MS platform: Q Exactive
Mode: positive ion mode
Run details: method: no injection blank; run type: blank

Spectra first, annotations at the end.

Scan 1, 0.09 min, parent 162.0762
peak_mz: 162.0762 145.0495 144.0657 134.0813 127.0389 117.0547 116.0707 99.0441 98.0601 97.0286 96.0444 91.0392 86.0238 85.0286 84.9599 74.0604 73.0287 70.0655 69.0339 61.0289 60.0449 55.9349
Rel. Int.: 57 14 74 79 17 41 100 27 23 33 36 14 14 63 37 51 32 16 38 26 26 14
ann: [precursor] [C6H9O4+] [C6H10NO3+] [C5H12NO3+] [C6H7O3+] [C5H9O3+] [C5H10NO2+] [C5H7O2+] [C5H8NO+] [C5H5O2+] [C5H6NO+] [C3H7O3+] [C3H4NO2+] [C4H5O2+] - [C3H8NO+] [C3H5O2+] [C4H8N+] [C4H5O+] [C2H5O2+] [C2H6NO+] -
Scan 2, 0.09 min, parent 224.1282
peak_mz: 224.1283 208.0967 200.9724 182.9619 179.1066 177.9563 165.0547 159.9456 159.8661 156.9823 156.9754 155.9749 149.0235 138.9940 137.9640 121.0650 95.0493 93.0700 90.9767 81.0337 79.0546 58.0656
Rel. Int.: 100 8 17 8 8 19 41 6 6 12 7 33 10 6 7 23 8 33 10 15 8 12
ann: [precursor] [C11H14NO3+] - - [C11H15O2+] - [C9H9O3+] - - - - - - - - [C8H9O+] [C6H7O+] [C7H9+] - [C5H5O+] [C6H7+] [C3H8N+]
Scan 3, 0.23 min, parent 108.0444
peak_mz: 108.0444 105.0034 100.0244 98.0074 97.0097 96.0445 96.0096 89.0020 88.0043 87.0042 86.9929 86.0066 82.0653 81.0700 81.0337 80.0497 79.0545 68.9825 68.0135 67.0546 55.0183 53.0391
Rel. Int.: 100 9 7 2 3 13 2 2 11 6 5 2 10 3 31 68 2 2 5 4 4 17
ann: [precursor] - - - - - - - - - - - - - [C5H5O+] [C5H6N+] - - [C3H2NO+] - [C3H3O+] [C4H5+]
Scan 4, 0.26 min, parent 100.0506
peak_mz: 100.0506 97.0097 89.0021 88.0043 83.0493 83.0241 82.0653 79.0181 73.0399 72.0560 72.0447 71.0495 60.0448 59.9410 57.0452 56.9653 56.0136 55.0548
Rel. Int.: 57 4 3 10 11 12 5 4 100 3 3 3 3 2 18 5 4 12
ann: [precursor] - - - - [C3H3N2O+] - - [C2H5N2O+] - - - - - [C2H5N2+] - - -
Scan 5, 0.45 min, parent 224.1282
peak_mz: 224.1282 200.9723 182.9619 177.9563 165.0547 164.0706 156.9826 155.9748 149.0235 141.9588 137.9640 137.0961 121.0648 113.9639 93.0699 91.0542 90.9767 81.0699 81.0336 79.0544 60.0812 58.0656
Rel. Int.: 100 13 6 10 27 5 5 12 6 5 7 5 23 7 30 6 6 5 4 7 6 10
ann: [precursor] - - - [C9H9O3+] [C9H10NO2+] - - - - - [C9H13O+] [C8H9O+] - [C7H9+] [C7H7+] - [C6H9+] [C5H5O+] [C6H7+] [C3H10N+] [C3H8N+]
Scan 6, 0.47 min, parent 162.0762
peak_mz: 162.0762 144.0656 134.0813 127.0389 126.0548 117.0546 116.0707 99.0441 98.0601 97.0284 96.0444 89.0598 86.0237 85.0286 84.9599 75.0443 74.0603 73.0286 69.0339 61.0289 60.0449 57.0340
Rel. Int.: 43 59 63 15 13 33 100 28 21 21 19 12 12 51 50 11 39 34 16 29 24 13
ann: [precursor] [C6H10NO3+] [C5H12NO3+] [C6H7O3+] [C6H8NO2+] [C5H9O3+] [C5H10NO2+] [C5H7O2+] [C5H8NO+] [C5H5O2+] [C5H6NO+] [C4H9O2+] [C3H4NO2+] [C4H5O2+] - [C3H7O2+] [C3H8NO+] [C3H5O2+] [C4H5O+] [C2H5O2+] [C2H6NO+] [C3H5O+]
Scan 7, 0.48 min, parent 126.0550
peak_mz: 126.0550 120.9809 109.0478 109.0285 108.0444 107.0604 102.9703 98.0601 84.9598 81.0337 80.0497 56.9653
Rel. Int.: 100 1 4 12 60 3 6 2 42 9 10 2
ann: [precursor] - - [C6H5O2+] [C6H6NO+] - - - - [C5H5O+] [C5H6N+] -
Scan 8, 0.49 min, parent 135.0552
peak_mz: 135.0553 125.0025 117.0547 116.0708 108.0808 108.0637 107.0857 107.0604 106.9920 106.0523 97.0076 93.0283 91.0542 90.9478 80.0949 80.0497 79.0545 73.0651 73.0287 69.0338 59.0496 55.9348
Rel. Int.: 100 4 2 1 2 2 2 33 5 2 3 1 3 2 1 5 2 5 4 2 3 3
ann: [precursor] - - - - - - [C6H7N2+] - - - - - - - [C5H6N+] [C6H7+] - - [C4H5O+] - -
Scan 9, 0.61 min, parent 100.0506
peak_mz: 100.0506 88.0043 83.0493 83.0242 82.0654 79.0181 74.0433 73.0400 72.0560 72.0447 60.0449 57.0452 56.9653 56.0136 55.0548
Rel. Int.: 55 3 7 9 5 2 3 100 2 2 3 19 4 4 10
ann: [precursor] - - [C3H3N2O+] - - - [C2H5N2O+] - - - [C2H5N2+] - - -
Scan 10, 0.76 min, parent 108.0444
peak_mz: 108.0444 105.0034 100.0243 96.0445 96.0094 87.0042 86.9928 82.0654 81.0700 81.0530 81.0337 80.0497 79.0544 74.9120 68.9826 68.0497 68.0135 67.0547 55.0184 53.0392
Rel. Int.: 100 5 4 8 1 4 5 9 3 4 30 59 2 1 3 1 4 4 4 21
ann: [precursor] - - - - - - - - - [C5H5O+] [C5H6N+] - - - - [C3H2NO+] - [C3H3O+] [C4H5+]
Scan 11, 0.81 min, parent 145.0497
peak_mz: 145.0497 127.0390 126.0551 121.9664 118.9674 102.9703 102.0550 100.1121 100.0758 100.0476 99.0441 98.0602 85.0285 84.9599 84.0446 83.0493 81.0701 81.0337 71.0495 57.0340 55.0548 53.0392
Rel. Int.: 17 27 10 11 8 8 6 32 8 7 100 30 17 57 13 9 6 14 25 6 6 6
ann: [precursor] [C6H7O3+] - - - - - - - - [C5H7O2+] - [C4H5O2+] - - [C5H7O+] - [C5H5O+] [C4H7O+] [C3H5O+] [C4H7+] [C4H5+]
Scan 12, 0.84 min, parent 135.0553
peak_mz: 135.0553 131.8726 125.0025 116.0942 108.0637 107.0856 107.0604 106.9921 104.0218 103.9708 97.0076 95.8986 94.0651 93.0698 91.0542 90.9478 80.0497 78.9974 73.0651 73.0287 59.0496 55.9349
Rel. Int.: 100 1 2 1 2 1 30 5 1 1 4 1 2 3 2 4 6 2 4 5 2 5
ann: [precursor] - - - - - [C6H7N2+] - - - - - - - - - [C5H6N+] - - - - -
Scan 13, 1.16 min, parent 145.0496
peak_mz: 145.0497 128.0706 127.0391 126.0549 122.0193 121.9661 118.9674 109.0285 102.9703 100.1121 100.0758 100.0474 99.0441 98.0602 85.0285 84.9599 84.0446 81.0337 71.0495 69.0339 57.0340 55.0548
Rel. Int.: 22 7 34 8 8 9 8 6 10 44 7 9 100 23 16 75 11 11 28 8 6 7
ann: [precursor] - [C6H7O3+] - - - - [C6H5O2+] - - - - [C5H7O2+] - [C4H5O2+] - - [C5H5O+] [C4H7O+] [C4H5O+] [C3H5O+] [C4H7+]
Scan 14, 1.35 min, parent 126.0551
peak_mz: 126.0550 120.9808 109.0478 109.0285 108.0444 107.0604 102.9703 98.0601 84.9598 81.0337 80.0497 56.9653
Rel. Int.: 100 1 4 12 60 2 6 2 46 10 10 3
ann: [precursor] - - [C6H5O2+] [C6H6NO+] - - - - [C5H5O+] [C5H6N+] -
Scan 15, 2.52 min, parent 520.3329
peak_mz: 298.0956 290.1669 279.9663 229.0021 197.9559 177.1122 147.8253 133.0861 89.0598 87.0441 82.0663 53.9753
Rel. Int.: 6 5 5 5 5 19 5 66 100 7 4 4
ann: - - - - - [C8H17O4+ from *CCOCCOCCOCCO] - [C6H13O3+ from *CCOCCOCCO] [C4H9O2+ from *CCOCCO] [C4H7O2+] - -
Scan 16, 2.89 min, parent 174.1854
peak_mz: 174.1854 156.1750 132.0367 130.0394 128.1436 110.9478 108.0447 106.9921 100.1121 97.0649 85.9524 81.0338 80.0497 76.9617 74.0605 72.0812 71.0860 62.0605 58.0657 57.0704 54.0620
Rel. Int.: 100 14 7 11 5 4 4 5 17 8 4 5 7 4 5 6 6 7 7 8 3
ann: [precursor] [C10H22N+] - - [C8H18N+] - - - [C6H14N+] - - - - - [C3H8NO+] [C4H10N+] [C5H11+] [C2H8NO+] [C3H8N+] [C4H9+] -
Scan 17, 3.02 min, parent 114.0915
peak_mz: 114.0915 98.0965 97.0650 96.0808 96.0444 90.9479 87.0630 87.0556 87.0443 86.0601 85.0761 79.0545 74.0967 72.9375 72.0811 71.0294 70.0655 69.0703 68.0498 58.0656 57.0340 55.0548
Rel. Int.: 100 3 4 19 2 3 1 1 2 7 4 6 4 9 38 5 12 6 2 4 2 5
ann: [precursor] - [C6H9O+] [C6H10N+] - - - - - [C4H8NO+] - [C6H7+] - - [C4H10N+] - [C4H8N+] [C5H9+] [C4H6N+] [C3H8N+] [C3H5O+] [C4H7+]
Scan 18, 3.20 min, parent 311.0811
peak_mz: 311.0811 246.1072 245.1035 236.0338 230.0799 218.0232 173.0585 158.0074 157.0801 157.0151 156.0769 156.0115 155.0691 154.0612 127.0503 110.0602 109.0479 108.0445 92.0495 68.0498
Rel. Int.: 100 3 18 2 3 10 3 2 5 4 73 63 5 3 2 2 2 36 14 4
ann: [precursor] - [C12H13N4O2+] - - [C6H8N3O4S+] - - - - [C6H10N3O2+] [C6H6NO2S+] - [C6H8N3O2+] [C5H7N2O2+] [C6H8NO+] - [C6H6NO+] [C6H6N+] -
Scan 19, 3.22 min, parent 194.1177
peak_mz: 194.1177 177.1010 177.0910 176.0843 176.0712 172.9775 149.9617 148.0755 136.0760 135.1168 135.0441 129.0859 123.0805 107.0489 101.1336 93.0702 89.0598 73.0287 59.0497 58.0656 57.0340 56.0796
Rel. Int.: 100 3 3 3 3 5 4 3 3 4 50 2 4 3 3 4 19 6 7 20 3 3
ann: [precursor] - [C11H13O2+] - - - - [C9H10NO+] [C8H10NO+] [C10H15+] [C8H7O2+] - [C8H11O+] [C7H7O+] - [C7H9+] - [C3H5O2+] [C3H7O+] [C3H8N+] [C3H5O+] -
Scan 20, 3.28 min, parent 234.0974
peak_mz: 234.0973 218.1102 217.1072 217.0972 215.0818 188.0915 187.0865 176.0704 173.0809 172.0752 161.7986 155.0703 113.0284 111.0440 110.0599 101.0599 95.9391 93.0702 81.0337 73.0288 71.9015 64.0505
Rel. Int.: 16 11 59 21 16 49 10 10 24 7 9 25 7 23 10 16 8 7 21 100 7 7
ann: [precursor] - - - - [C8H14NO4+] - - [C8H13O4+] - - [C8H11O3+] - [C6H7O2+] [C6H8NO+] [C5H9O2+] - [C7H9+] [C5H5O+] [C3H5O2+] - -

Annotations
1 (162.0762): C6H12NO4+ fits the precursor and fragments; [M+H]+ of C6H11NO4. Structure not assigned.
2 (224.1282): The ion is C12H18NO3+.
3 (108.0444): The ion is C6H6NO+.
Ranked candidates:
3-amino-4-hydroxycyclohexa-2,5-dien-1-one, NC1=CC(=O)C=CC1O as [M+H-H2O]+ 18%
Pyridine-3-carbaldehyde, O=Cc1cccnc1 as [M+H]+ 5%
not listed 77%
4 (100.0506): C3H6N3O+; most likely C3H5N3O as [M+H]+. No structure assigned.
Ranked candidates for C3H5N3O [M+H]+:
cyanomethylurea, N#CCNC(N)=O 13%
5-amino-1H-imidazol-4-ol, Nc1[nH]cnc1O 7%
N=C1OC(=N)C1N (in silico) 6%
4-amino-1,3-dihydroimidazol-2-one, Nc1c[nH]c(=O)[nH]1 5%
2,5-dihydro-1H-1,3,5-triazin-6-one, O=C1NC=NCN1 5%
not listed 64%
5 (224.1282): The ion is C12H18NO3+.
6 (162.0762): The ion is C6H12NO4+.
7 (126.0550): C6H8NO2+; most likely C6H7NO2 as [M+H]+. No structure assigned. Likely class: Phenols.
Ranked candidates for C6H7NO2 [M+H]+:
4-aminobenzene-1,3-diol, Nc1ccc(O)cc1O 11%
4-Aminocatechol, Nc1ccc(O)c(O)c1 11%
3-aminobenzene-1,2-diol, Nc1cccc(O)c1O 7%
2-aminobenzene-1,3-diol, Nc1c(O)cccc1O 5%
aminohydroquinone, Nc1cc(O)ccc1O 4%
not listed 62%
8 (135.0552): The ion is C7H7N2O+.
9 (100.0506): C3H6N3O+; most likely C3H5N3O as [M+H]+. No structure assigned.
Ranked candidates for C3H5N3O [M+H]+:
cyanomethylurea, N#CCNC(N)=O 13%
5-amino-1H-imidazol-4-ol, Nc1[nH]cnc1O 7%
N=C1OC(=N)C1N (in silico) 6%
4-amino-1,3-dihydroimidazol-2-one, Nc1c[nH]c(=O)[nH]1 5%
2,5-dihydro-1H-1,3,5-triazin-6-one, O=C1NC=NCN1 5%
not listed 64%
10 (108.0444): The ion is C6H6NO+.
Ranked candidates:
3-amino-4-hydroxycyclohexa-2,5-dien-1-one, NC1=CC(=O)C=CC1O as [M+H-H2O]+ 18%
Pyridine-3-carbaldehyde, O=Cc1cccnc1 as [M+H]+ 5%
not listed 77%
11 (145.0497): The ion is C6H9O4+.
12 (135.0553): The ion is C7H7N2O+.
13 (145.0496): The ion is C6H9O4+.
14 (126.0551): C6H8NO2+; most likely C6H7NO2 as [M+H]+. No structure assigned. Likely class: Phenols.
Ranked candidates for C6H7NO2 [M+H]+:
4-aminobenzene-1,3-diol, Nc1ccc(O)cc1O 11%
4-Aminocatechol, Nc1ccc(O)c(O)c1 11%
3-aminobenzene-1,2-diol, Nc1cccc(O)c1O 7%
2-aminobenzene-1,3-diol, Nc1c(O)cccc1O 5%
aminohydroquinone, Nc1cc(O)ccc1O 4%
not listed 62%
15 (520.3329): undecaethylene glycol, OCCOCCOCCOCCOCCOCCOCCOCCOCCOCCOCCO; C22H46O12, [M+NH4]+. No standard was run. Likely class: Organooxygen compounds.
Ranked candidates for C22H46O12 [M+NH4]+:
undecaethylene glycol, OCCOCCOCCOCCOCCOCCOCCOCCOCCOCCOCCO 94%
not listed 6%
16 (174.1854): C10H24NO+; most likely C10H23NO as [M+H]+. No structure assigned.
Ranked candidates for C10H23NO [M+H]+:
2-(dibutylamino)ethanol, CCCCN(CCO)CCCC 38%
CCCCCN(CO)CCCC (in silico) 3%
not listed 59%
17 (114.0915): The ion is C6H12NO+.
18 (311.0811): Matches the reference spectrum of Sulfadimethoxine. Formula C12H14N4O4S, ion [M+H]+, structure COc1cc(NS(=O)(=O)c2ccc(N)cc2)nc(OC)n1. Alternative with the same formula: Sulfadoxine (COc1ncnc(NS(=O)(=O)c2ccc(N)cc2)c1OC). Class: Benzene and substituted derivatives.
19 (194.1177): The ion is C11H16NO2+.
Ranked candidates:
(3-carboxyphenyl)methyl-trimethylazanium, C[N+](C)(C)Cc1cccc(C(=O)O)c1 as [M]+ 22%
(4-carboxyphenyl)methyl-trimethylazanium, C[N+](C)(C)Cc1ccc(C(=O)O)cc1 as [M]+ 17%
1,3-Benzodioxolylbutanamine, CCC(N)Cc1ccc2c(c1)OCO2 as [M+H]+ 11%
C[N+](C)(C)CC(=O)c1ccc(O)cc1 as [M]+ (in silico) 3%
not listed 47%
20 (234.0974): The ion is C9H16NO6+.
Ranked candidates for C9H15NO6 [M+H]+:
2-[bis(2-formyloxyethyl)amino]ethyl formate, O=COCCN(CCOC=O)CCOC=O 16%
2-[(1-carboxy-2-methylpropyl)amino]butanedioic acid, CC(C)C(NC(CC(=O)O)C(=O)O)C(=O)O 4%
2-[[(1S)-1-carboxyethyl]amino]hexanedioic acid, CC(NC(CCCC(=O)O)C(=O)O)C(=O)O 3%
not listed 77%
